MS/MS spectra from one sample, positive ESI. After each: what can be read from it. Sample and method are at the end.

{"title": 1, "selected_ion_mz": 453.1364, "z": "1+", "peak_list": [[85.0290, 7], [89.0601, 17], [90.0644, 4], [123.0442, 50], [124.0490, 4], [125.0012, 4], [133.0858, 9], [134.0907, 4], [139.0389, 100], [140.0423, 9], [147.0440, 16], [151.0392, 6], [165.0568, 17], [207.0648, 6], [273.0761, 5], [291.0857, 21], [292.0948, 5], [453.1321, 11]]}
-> Likely formula C21H24O11 ([M+H]+, ion C21H25O11+). Observed at 1.5 min.
Peak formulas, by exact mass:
291.0857 C15H15O6+ loss of C6H10O5
273.0761 C15H13O5+ loss of C6H12O6
207.0648 C11H11O4+
151.0392 C8H7O3+
147.0440 C9H7O2+
139.0389 C7H7O3+
123.0442 C7H7O2+
89.0601 C4H9O2+
85.0290 C4H5O2+
Possible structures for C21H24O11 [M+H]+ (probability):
Catechin 7-O-glucopyranoside, OCC1OC(Oc2cc(O)c3c(c2)OC(c2ccc(O)c(O)c2)C(O)C3)C(O)C(O)C1O 0.50
Catechin-5-O-glucoside, OCC1OC(Oc2cc(O)cc3c2CC(O)C(c2ccc(O)c(O)c2)O3)C(O)C(O)C1O 0.17
Catechin 4'-O-glucopyranoside, OCC1OC(Oc2ccc(C3Oc4cc(O)cc(O)c4CC3O)cc2O)C(O)C(O)C1O 0.07
Catechin 3'-glucoside, OCC1OC(Oc2cc(C3Oc4cc(O)cc(O)c4CC3O)ccc2O)C(O)C(O)C1O 0.05
something else 0.21

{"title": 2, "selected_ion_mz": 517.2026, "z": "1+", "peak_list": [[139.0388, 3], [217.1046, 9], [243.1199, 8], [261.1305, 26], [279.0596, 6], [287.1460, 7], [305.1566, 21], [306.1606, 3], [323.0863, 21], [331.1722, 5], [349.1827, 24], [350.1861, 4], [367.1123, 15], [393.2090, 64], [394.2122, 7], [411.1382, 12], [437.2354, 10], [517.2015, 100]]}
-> Likely formula C18H39O13P ([M+Na]+, ion C18H39NaO13P+). Class: Organic phosphoric acids and derivatives. Observed at 1.7 min.
Peak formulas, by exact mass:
517.2015 C18H39NaO13P+ precursor
437.2354 C18H38NaO10+ loss of HPO3
411.1382 C14H29NaO10P+ loss of C4H10O3
393.2090 C16H34NaO9+ loss of C2H5O4P
367.1123 C12H25NaO9P+ loss of C6H14O4
349.1827 C14H30NaO8+ loss of C4H9O5P
331.1722 C14H28NaO7+ loss of C4H11O6P
323.0863 C10H21NaO8P+ loss of C8H18O5
305.1566 C12H26NaO7+
287.1460 C12H24NaO6+
279.0596 C8H17NaO7P+
261.1305 C10H22NaO6+
243.1199 C10H20NaO5+
217.1046 C8H18NaO5+
139.0388 C7H7O3+
Possible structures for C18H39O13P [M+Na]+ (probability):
O=P(O)(O)OCCOCCOCCOCCOCCOCCOCCOCCOCCO (in silico) 0.14
something else 0.86

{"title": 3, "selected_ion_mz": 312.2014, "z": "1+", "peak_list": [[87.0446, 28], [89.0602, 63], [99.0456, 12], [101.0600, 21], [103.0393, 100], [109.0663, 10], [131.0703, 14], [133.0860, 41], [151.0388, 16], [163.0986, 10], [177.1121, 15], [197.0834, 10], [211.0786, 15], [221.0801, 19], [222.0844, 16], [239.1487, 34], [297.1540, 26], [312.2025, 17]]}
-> Likely formula C13H26O7 ([M+NH4]+, ion C13H30NO7+). Observed at 1.7 min.
Peak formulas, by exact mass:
312.2025 C13H30NO7+ precursor
239.1487 C10H23O6+ loss of C3H7NO
177.1121 C8H17O4+ loss of C5H13NO3
151.0388 C8H7O3+ loss of C5H23NO4
131.0703 C6H11O3+ loss of C7H19NO4
103.0393 C4H7O3+
101.0600 C5H9O2+
89.0602 C4H9O2+
87.0446 C4H7O2+

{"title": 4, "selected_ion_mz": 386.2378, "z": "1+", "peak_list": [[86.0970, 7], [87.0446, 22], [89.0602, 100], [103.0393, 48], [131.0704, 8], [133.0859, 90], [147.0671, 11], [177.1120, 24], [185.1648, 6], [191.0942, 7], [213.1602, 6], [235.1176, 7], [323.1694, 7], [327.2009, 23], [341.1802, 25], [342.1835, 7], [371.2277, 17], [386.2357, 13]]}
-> Likely formula C16H32O9 ([M+NH4]+, ion C16H36NO9+). Observed at 1.8 min.
Peak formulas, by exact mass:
386.2357 C16H36NO9+ precursor
341.1802 C14H29O9+ loss of C2H7N
327.2009 C14H31O8+ loss of C2H5NO
323.1694 C14H27O8+ loss of C2H9NO
177.1120 C8H17O4+
131.0704 C6H11O3+
103.0393 C4H7O3+
89.0602 C4H9O2+
87.0446 C4H7O2+
Possible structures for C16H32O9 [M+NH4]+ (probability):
CCOC(=O)COCCOCCOCCOCCOCCOCCO 0.14
something else 0.86

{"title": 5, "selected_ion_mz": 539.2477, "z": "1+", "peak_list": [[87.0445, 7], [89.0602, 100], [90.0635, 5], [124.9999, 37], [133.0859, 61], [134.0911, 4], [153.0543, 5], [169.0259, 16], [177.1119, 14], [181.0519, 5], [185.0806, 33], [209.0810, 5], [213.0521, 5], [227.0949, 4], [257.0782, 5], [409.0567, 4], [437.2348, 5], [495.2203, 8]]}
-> Likely formula C20H43O14P ([M+H]+, ion C20H44O14P+). Class: Organic phosphoric acids and derivatives. Observed at 1.8 min.
Peak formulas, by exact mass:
495.2203 C18H40O13P+ loss of C2H4O
257.0782 C8H18O7P+
213.0521 C6H14O6P+
209.0810 C11H13O4+
185.0806 C9H13O4+
177.1119 C8H17O4+
169.0259 C4H10O5P+
153.0543 C8H9O3+
124.9999 C2H6O4P+
89.0602 C4H9O2+
87.0445 C4H7O2+
Possible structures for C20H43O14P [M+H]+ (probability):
O=P(O)(O)OCCOCCOCCOCCOCCOCCOCCOCCOCCOCCO (in silico) 0.09
O=P(O)(OCCOCCOCCOCCOCCO)OCCOCCOCCOCCOCCO (in silico) 0.08
something else 0.83

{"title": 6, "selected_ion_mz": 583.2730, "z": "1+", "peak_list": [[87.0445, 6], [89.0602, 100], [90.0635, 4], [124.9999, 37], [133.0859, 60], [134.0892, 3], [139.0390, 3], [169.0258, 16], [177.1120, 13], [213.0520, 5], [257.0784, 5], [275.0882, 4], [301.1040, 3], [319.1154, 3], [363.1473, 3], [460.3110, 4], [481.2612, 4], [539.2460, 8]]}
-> Likely formula C22H47O15P ([M+H]+, ion C22H48O15P+). Observed at 2.0 min.
Peak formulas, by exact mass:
539.2460 C20H44O14P+ loss of C2H4O
257.0784 C8H18O7P+
213.0520 C6H14O6P+
177.1120 C8H17O4+
169.0258 C4H10O5P+
124.9999 C2H6O4P+
89.0602 C4H9O2+
87.0445 C4H7O2+
Possible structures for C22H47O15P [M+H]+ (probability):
O=P(O)(O)OCCOCCOCCOCCOCCOCCOCCOCCOCCOCCOCCO (in silico) 0.20
something else 0.80

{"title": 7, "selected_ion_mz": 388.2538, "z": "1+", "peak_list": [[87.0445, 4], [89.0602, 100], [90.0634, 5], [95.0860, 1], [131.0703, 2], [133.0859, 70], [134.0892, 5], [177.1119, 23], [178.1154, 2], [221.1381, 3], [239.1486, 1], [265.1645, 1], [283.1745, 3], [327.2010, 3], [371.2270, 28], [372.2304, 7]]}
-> Best structure, with high confidence: Octaethylene glycol, OCCOCCOCCOCCOCCOCCOCCOCCO (C16H34O9, [M+NH4]+). Class: Organooxygen compounds. Observed at 2.0 min.
Peak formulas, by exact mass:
371.2270 C16H35O9+ loss of NH3
177.1119 C8H17O4+ (piece *CCOCCOCCOCCO)
89.0602 C4H9O2+ (piece *CCOCCO)
Possible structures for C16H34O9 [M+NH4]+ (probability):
Octaethylene glycol, OCCOCCOCCOCCOCCOCCOCCOCCO 0.90
something else 0.10

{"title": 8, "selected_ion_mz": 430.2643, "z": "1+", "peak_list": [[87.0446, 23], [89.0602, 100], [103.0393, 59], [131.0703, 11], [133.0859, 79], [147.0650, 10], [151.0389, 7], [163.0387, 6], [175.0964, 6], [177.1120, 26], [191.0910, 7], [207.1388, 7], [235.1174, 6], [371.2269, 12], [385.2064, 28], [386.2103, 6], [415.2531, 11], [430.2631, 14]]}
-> Likely formula C18H36O10 ([M+NH4]+, ion C18H40NO10+). Observed at 2.0 min.
Peak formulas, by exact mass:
430.2631 C18H40NO10+ precursor
385.2064 C16H33O10+ loss of C2H7N
371.2269 C16H35O9+ loss of C2H5NO
235.1174 C10H19O6+ loss of C8H21NO4
207.1388 C13H19O2+
191.0910 C8H15O5+
177.1120 C8H17O4+
175.0964 C8H15O4+
163.0387 C9H7O3+
151.0389 C8H7O3+
147.0650 C6H11O4+
131.0703 C6H11O3+
103.0393 C4H7O3+
89.0602 C4H9O2+
87.0446 C4H7O2+
Possible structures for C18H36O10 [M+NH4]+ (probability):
CCOC(=O)COCCOCCOCCOCCOCCOCCOCCO 0.35
COC(=O)CCOCCOCCOCCOCCOCCOCCOCCO 0.13
something else 0.52

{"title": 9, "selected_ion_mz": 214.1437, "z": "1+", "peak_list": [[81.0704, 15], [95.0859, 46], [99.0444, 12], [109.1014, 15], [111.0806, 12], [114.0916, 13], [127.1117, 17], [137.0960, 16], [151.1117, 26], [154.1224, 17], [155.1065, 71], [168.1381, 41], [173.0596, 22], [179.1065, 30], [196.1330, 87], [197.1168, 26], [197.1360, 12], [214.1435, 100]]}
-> Ion formula C11H20NO3+; adduct and structure open. Observed at 2.2 min.
Peak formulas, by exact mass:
214.1435 C11H20NO3+ precursor
197.1168 C11H17O3+ loss of NH3
196.1330 C11H18NO2+ loss of H2O
179.1065 C11H15O2+ loss of H2O + NH3
168.1381 C10H18NO+ loss of CH2O2
155.1065 C9H15O2+ loss of C2H5NO
154.1224 C9H16NO+ loss of C2H4O2
151.1117 C10H15O+ loss of CH5NO2
137.0960 C9H13O+ loss of C2H7NO2
127.1117 C8H15O+ loss of C3H5NO2
114.0916 C6H12NO+ loss of C5H8O2
111.0806 C7H11O+ loss of C4H9NO2
109.1014 C8H13+ loss of C3H7NO3
99.0444 C5H7O2+ loss of C6H13NO
95.0859 C7H11+ loss of C4H9NO3
81.0704 C6H9+ loss of C5H11NO3

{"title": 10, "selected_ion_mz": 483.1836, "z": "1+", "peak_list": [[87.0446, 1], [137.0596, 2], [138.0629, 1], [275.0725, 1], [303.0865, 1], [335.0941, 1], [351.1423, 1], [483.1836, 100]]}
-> Likely formula C21H32O11 ([M+Na]+, ion C21H32NaO11+). Observed at 2.2 min.
Peak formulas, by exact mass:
483.1836 C21H32NaO11+ precursor
351.1423 C16H24NaO7+ loss of C5H8O4
335.0941 C11H20NaO10+ loss of C10H12O
137.0596 C8H9O2+
87.0446 C4H7O2+

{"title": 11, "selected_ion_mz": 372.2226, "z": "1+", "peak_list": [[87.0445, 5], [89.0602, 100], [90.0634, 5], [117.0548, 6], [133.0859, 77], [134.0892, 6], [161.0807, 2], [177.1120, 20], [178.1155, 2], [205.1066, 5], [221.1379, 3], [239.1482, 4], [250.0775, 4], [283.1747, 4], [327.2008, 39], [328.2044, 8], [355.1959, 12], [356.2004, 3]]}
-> Likely formula C15H30O9 ([M+NH4]+, ion C15H34NO9+). Class: Carboxylic acids and derivatives. Observed at 2.2 min.
Peak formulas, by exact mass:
355.1959 C15H31O9+ loss of NH3
327.2008 C14H31O8+ loss of CH3NO
283.1747 C12H27O7+ loss of C3H7NO2
177.1120 C8H17O4+ loss of C7H17NO5
117.0548 C5H9O3+
89.0602 C4H9O2+
87.0445 C4H7O2+
Possible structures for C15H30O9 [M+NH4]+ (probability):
O=C(O)CCOCCOCCOCCOCCOCCOCCO 0.43
COC(=O)COCCOCCOCCOCCOCCOCCO 0.09
something else 0.48

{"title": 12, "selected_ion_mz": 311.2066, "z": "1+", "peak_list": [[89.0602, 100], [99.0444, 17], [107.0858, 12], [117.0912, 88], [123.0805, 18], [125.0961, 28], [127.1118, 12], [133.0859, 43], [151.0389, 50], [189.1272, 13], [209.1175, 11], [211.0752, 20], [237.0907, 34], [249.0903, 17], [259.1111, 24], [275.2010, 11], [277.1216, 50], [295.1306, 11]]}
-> Ion formula C14H31O7+; adduct and structure open. This ion alone may not settle the call. Observed at 2.3 min.
Peak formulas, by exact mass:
209.1175 C12H17O3+ loss of C2H14O4
127.1118 C8H15O+ loss of C6H16O6
125.0961 C8H13O+ loss of C6H18O6
123.0805 C8H11O+ loss of C6H20O6
117.0912 C6H13O2+ loss of C8H18O5
107.0858 C8H11+
99.0444 C5H7O2+
89.0602 C4H9O2+

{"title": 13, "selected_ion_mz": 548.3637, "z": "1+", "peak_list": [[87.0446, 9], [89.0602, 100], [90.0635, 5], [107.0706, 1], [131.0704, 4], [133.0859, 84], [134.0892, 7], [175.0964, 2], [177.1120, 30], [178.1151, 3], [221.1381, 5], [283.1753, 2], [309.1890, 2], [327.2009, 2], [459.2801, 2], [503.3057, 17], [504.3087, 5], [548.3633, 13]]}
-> Likely formula C24H50O12 ([M+NH4]+, ion C24H54NO12+). Class: Organooxygen compounds. Observed at 2.3 min.
Peak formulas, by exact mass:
548.3633 C24H54NO12+ precursor
503.3057 C22H47O12+ loss of C2H7N
221.1381 C10H21O5+
177.1120 C8H17O4+
131.0704 C6H11O3+
89.0602 C4H9O2+
87.0446 C4H7O2+
Possible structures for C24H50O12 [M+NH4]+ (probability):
CCOCCOCCOCCOCCOCCOCCOCCOCCOCCOCCOCCO (in silico) 0.13
something else 0.87

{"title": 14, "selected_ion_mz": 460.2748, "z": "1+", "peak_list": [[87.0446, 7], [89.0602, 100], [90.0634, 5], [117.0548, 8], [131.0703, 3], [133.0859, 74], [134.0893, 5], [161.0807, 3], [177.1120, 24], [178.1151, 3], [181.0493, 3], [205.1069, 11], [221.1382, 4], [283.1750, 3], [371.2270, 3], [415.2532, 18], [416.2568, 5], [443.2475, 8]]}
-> Likely formula C19H38O11 ([M+NH4]+, ion C19H42NO11+). Class: Carboxylic acids and derivatives. Observed at 2.5 min.
Peak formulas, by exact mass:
443.2475 C19H39O11+ loss of NH3
415.2532 C18H39O10+ loss of CH3NO
221.1382 C10H21O5+
205.1069 C9H17O5+
177.1120 C8H17O4+
117.0548 C5H9O3+
89.0602 C4H9O2+
87.0446 C4H7O2+
Possible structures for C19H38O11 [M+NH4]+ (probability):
O=COCCOCCOCCOCCOCCOCCOCCOCCOCCO (in silico) 0.18
O=C(O)CCOCCOCCOCCOCCOCCOCCOCCOCCO 0.12
something else 0.70

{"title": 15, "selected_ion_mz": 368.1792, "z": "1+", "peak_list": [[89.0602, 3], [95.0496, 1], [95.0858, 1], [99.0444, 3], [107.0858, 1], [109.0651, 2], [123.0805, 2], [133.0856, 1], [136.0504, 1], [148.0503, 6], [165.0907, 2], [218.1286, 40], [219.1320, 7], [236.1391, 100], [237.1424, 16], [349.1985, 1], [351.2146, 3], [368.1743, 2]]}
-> Likely formula C17H25N3O6 ([M+H]+, ion C17H26N3O6+). Class: Pyrimidine nucleosides. Observed at 2.5 min.
Peak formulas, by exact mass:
236.1391 C12H18N3O2+ loss of C5H8O4
218.1286 C12H16N3O+ loss of C5H10O5
148.0503 C7H6N3O+
Possible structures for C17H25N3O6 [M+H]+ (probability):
CCCCCC(O)c1cnc2ccn(C3OC(CO)C(O)C3O)c(=O)n12 (in silico) 0.15
something else 0.85

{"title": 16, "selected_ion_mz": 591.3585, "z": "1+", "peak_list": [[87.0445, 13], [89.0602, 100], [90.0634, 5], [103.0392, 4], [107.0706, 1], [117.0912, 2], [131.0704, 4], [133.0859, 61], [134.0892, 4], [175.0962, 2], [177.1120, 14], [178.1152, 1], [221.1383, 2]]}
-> Level 2: HO-PEG13-OH | C26H54O14 | [M+H]+ | OCCOCCOCCOCCOCCOCCOCCOCCOCCOCCOCCOCCOCCO. Observed at 2.5 min.
Peak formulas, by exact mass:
221.1383 C10H21O5+ (piece *CCOCCOCCOCCOCCO)
177.1120 C8H17O4+ (piece *CCOCCOCCOCCO)
175.0962 C8H15O4+
131.0704 C6H11O3+
117.0912 C6H13O2+
89.0602 C4H9O2+ (piece *CCOCCO)
87.0445 C4H7O2+

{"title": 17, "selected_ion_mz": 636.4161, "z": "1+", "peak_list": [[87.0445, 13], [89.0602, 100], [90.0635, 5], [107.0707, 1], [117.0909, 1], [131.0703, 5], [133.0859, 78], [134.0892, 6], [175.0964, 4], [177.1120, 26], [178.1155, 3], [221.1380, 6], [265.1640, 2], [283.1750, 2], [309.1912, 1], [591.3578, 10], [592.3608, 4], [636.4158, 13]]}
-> Likely formula C28H58O14 ([M+NH4]+, ion C28H62NO14+). Class: Organooxygen compounds. Observed at 2.5 min.
Peak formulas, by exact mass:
636.4158 C28H62NO14+ precursor
591.3578 C26H55O14+ loss of C2H7N
221.1380 C10H21O5+
177.1120 C8H17O4+
131.0703 C6H11O3+
89.0602 C4H9O2+
87.0445 C4H7O2+
Possible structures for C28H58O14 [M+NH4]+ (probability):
CCOCCOCCOCCOCCOCCOCCOCCOCCOCCOCCOCCOCCOCCO 0.19
OCCOCCOCCOCCOCCOCCOCCCCOCCOCCOCCOCCOCCOCCO (in silico) 0.13
something else 0.68

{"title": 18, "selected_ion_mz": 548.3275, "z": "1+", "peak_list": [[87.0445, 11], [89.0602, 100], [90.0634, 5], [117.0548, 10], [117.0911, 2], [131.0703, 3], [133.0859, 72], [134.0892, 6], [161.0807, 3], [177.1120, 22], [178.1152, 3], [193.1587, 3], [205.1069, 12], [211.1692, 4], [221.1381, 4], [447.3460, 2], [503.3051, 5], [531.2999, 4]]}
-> Likely formula C23H46O13 ([M+NH4]+, ion C23H50NO13+). Class: Carboxylic acids and derivatives. Observed at 2.6 min.
Peak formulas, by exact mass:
503.3051 C22H47O12+ loss of CH3NO
205.1069 C9H17O5+
177.1120 C8H17O4+
117.0548 C5H9O3+
89.0602 C4H9O2+
87.0445 C4H7O2+
Possible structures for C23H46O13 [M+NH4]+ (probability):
O=C(O)CCOCCOCCOCCOCCOCCOCCOCCOCCOCCOCCO 0.20
COC(=O)COCCOCCOCCOCCOCCOCCOCCOCCOCCOCCO 0.12
O=COCCOCCOCCOCCOCCOCCOCCOCCOCCOCCOCCO (in silico) 0.11
something else 0.57

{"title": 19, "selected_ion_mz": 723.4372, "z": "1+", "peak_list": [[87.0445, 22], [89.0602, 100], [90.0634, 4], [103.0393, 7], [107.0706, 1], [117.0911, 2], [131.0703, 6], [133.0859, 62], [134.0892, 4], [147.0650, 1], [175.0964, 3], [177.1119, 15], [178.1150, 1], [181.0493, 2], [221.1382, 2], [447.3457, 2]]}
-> Best structure, with high confidence: HO-PEG16-OH, OCCOCCOCCOCCOCCOCCOCCOCCOCCOCCOCCOCCOCCOCCOCCOCCO (C32H66O17, [M+H]+). Class: Organooxygen compounds. Observed at 2.7 min.
Peak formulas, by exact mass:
177.1119 C8H17O4+ (piece *CCOCCOCCOCCO)
131.0703 C6H11O3+
103.0393 C4H7O3+
89.0602 C4H9O2+ (piece *CCOCCO)
87.0445 C4H7O2+
Possible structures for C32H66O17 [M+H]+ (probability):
HO-PEG16-OH, OCCOCCOCCOCCOCCOCCOCCOCCOCCOCCOCCOCCOCCOCCOCCOCCO 0.95
something else 0.05

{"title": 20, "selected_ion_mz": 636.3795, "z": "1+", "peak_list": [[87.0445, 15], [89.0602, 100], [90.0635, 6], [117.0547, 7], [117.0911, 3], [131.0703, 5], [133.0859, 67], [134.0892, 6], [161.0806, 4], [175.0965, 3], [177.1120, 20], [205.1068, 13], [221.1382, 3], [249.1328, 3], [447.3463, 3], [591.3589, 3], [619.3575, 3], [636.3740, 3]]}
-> Level 3: related to the [M+NH4]+ ion of HO-PEG13-OH, OCCOCCOCCOCCOCCOCCOCCOCCOCCOCCOCCOCCOCCO, with +CO (+27.9949 Da). That gives C27H54O15 ([M+NH4]+). The scaffold is a hypothesis. Observed at 2.8 min.
Peak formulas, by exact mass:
636.3740 C27H58NO15+ precursor
249.1328 C11H21O6+
221.1382 C10H21O5+
205.1068 C9H17O5+
177.1120 C8H17O4+
161.0806 C7H13O4+
117.0911 C6H13O2+
117.0547 C5H9O3+
89.0602 C4H9O2+
87.0445 C4H7O2+

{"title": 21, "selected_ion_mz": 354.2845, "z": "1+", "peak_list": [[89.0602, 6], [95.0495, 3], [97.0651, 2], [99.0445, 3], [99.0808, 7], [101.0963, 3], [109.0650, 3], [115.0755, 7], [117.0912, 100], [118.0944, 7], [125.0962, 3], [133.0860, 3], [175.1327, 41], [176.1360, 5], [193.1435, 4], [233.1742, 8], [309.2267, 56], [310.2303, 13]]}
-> Likely formula C17H36O6 ([M+NH4]+, ion C17H40NO6+). Observed at 2.8 min.
Peak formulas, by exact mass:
309.2267 C15H33O6+ loss of C2H7N
193.1435 C9H21O4+ loss of C8H19NO2
175.1327 C9H19O3+ loss of C8H21NO3
117.0912 C6H13O2+
115.0755 C6H11O2+
99.0808 C6H11O+
89.0602 C4H9O2+
Possible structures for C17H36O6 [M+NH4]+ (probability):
CCOCC(C)OCC(C)OCC(C)OCC(C)OCC(C)O 0.17
CCOC(C)COC(C)COC(C)COC(C)COC(C)CO 0.05
something else 0.78

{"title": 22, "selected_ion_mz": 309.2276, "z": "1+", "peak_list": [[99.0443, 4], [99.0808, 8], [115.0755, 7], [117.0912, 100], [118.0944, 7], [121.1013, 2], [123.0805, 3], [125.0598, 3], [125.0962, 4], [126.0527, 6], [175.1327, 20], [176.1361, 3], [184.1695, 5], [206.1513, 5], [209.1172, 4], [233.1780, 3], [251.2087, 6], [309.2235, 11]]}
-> Likely formula C15H32O6 ([M+H]+, ion C15H33O6+). Class: Organooxygen compounds. Observed at 2.9 min.
Peak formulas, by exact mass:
175.1327 C9H19O3+ loss of C6H14O3
117.0912 C6H13O2+ loss of C9H20O4
115.0755 C6H11O2+ loss of C9H22O4
99.0808 C6H11O+
Possible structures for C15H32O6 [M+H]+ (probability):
OCCCOCCCOCCCOCCCOCCCO 0.09
PPG (5), CC(O)COC(C)COC(C)COC(C)COC(C)CO 0.05
something else 0.86

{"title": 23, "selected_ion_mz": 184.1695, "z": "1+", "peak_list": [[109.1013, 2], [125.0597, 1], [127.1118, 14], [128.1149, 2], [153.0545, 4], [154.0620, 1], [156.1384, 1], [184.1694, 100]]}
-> Ion formula C11H22NO+; adduct and structure open. Observed at 2.9 min.
Peak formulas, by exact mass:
184.1694 C11H22NO+ precursor
156.1384 C9H18NO+ loss of C2H4
127.1118 C8H15O+ loss of C3H7N
109.1013 C8H13+ loss of C3H9NO

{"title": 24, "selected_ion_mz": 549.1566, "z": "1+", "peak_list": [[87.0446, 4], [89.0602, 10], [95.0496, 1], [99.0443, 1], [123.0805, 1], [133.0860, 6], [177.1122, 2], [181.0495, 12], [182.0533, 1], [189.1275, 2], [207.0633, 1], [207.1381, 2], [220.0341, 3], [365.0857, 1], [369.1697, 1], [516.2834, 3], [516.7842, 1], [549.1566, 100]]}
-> Likely formula C24H30O13 ([M+Na]+, ion C24H30NaO13+). Class: Tannins. Observed at 2.9 min.
Peak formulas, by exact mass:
549.1566 C24H30NaO13+ precursor
369.1697 C22H25O5+ loss of C2H5NaO8
220.0341 C9H9NaO5+•
207.1381 C13H19O2+
207.0633 C9H12NaO4+
189.1275 C13H17O+
181.0495 C9H9O4+
177.1122 C8H17O4+
123.0805 C8H11O+
99.0443 C5H7O2+
95.0496 C6H7O+
89.0602 C4H9O2+
87.0446 C4H7O2+

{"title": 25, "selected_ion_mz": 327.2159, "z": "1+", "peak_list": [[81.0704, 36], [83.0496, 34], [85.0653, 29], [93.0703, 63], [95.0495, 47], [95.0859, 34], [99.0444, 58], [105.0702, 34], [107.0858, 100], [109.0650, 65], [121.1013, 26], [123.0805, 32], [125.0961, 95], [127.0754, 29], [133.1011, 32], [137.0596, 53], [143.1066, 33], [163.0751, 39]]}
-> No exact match. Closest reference: FA 18:3;O2 ([M+H-H2O]+ 293.2111), shifted by +34.0055 (+H2O2). Ion formula C18H31O5+. The formula is firmer than the structure. Observed at 3.0 min.
Peak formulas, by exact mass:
143.1066 C8H15O2+ loss of C10H16O3
127.0754 C7H11O2+
125.0961 C8H13O+
123.0805 C8H11O+
121.1013 C9H13+
109.0650 C7H9O+
107.0858 C8H11+
105.0702 C8H9+
95.0859 C7H11+
95.0495 C6H7O+
93.0703 C7H9+
85.0653 C5H9O+
83.0496 C5H7O+
81.0704 C6H9+

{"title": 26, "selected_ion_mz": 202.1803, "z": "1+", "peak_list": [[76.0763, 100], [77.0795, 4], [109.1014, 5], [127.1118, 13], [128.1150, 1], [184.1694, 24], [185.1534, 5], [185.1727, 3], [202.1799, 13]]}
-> Likely formula C11H23NO2 ([M+H]+, ion C11H24NO2+). Class: Fatty Acyls. Observed at 3.5 min.
Peak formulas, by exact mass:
202.1799 C11H24NO2+ precursor
185.1534 C11H21O2+ loss of NH3
184.1694 C11H22NO+ loss of H2O
127.1118 C8H15O+ loss of C3H9NO
109.1014 C8H13+ loss of C3H11NO2
76.0763 C3H10NO+ loss of C8H14O
Possible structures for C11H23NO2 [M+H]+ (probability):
N-(2-hydroxypropyl)octanamide, CCCCCCCC(=O)NCC(C)O 0.34
something else 0.66

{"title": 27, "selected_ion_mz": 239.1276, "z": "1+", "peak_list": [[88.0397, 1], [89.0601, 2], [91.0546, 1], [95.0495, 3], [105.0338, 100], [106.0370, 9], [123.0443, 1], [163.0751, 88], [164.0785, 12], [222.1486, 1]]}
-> Likely formula C13H18O4 ([M+H]+, ion C13H19O4+). Observed at 3.7 min.
Peak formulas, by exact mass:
163.0751 C10H11O2+ loss of C3H8O2
105.0338 C7H5O+ loss of C6H14O3

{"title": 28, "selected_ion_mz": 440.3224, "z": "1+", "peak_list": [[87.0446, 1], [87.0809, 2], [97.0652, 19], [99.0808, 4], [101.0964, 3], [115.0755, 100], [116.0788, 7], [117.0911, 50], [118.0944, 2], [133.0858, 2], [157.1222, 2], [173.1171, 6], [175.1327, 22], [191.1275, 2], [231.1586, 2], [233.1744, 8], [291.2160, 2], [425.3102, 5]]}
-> Likely formula C21H42O8 ([M+NH4]+, ion C21H46NO8+). Class: Organooxygen compounds. Observed at 3.7 min.
Peak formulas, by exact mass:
233.1744 C12H25O4+
175.1327 C9H19O3+
173.1171 C9H17O3+
117.0911 C6H13O2+
115.0755 C6H11O2+
97.0652 C6H9O+
Possible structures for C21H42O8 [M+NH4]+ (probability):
CC(O)COC(C)COC(C)COC(C)COC(C)COC(C)COCC1CO1 (in silico) 0.13
something else 0.87

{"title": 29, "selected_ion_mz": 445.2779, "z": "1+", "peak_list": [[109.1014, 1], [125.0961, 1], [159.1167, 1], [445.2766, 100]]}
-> Likely formula C21H42O8 ([M+Na]+, ion C21H42NaO8+). Class: Organooxygen compounds. This ion alone may not settle the call. Observed at 3.7 min.
Peak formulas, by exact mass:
445.2766 C21H42NaO8+ precursor
159.1167 C12H15+
125.0961 C8H13O+
109.1014 C8H13+

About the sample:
Source given for the study: drinking fountain
MS platform: Q Exactive
Preparation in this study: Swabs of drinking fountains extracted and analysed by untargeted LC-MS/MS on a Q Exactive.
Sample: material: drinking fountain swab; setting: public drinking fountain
Dataset: Wide MS Course Human Habitat Group 5
MassIVE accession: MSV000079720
